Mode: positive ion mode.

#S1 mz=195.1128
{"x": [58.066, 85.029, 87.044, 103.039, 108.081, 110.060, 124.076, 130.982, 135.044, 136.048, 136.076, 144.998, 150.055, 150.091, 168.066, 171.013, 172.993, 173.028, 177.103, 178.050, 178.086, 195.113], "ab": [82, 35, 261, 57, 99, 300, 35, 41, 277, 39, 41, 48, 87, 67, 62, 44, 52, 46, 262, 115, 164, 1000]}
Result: Likely formula C10H14N2O2 ([M+H]+, ion C10H15N2O2+). (p = 0.85). Eluted at 22 s.

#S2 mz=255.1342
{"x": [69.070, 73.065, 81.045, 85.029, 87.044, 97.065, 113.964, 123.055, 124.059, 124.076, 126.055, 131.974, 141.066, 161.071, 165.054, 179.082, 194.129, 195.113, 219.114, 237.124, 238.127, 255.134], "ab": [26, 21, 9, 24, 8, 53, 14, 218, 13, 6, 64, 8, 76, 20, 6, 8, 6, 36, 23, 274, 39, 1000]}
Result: Composition C12H19N2O4+; not identified further. (p = 0.93). Eluted at 23 s.

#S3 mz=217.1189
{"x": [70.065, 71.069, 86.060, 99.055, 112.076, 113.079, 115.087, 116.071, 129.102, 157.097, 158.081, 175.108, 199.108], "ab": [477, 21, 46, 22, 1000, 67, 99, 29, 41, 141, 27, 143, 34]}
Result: Level 2: 2,5-Bis(acetylamino)pentanoic acid | C9H16N2O4 | [M+H]+ | CC(=O)NCCCC(NC(C)=O)C(=O)O. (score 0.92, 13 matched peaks). Eluted at 23 s.

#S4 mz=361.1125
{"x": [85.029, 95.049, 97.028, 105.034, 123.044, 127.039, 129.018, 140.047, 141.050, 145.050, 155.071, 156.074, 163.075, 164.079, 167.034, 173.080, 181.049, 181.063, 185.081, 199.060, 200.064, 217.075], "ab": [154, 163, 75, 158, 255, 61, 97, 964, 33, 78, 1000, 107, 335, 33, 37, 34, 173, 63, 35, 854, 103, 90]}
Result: Tentative composition C15H21O10+. (p = 0.74). Eluted at 55 s.

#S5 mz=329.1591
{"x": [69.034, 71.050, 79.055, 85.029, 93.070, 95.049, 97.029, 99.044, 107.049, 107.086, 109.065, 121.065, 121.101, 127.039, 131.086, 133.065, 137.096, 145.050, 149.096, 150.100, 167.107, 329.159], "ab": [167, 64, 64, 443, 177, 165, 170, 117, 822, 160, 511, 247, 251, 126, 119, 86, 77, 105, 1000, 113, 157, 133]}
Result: Composition C16H25O7+; not identified further. (p = 1.00). Eluted at 103 s.

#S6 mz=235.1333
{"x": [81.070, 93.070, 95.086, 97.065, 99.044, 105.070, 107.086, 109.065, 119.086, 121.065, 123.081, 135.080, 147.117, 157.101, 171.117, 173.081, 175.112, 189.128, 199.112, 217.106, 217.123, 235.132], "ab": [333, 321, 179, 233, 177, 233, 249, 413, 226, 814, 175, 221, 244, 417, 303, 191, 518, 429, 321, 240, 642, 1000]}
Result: Composition C14H19O3+; not identified further. (p = 1.00). Eluted at 120 s.

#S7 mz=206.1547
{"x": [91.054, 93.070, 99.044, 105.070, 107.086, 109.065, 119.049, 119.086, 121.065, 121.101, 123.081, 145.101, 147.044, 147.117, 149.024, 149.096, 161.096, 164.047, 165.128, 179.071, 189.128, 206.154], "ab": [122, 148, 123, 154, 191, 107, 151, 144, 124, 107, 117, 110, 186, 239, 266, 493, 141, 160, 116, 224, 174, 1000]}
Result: Composition C13H20NO+; not identified further. (p = 0.95). Eluted at 150 s.

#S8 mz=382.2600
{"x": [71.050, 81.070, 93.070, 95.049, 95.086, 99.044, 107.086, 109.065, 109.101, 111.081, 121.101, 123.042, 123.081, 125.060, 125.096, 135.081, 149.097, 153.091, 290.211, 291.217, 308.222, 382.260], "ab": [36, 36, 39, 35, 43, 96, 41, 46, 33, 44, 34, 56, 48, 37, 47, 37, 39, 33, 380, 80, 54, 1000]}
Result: Tentative composition C21H36NO5+. (p = 0.73). Eluted at 151 s.

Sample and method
Source: Homo sapiens
Mass spectrometer: Q Exactive
Study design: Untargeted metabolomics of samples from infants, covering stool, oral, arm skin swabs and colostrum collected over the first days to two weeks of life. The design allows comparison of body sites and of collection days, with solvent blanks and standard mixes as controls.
Extract: ethanol-water (9:1)
Time: day 8
Method: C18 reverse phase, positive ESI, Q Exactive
Material: arm skin swab
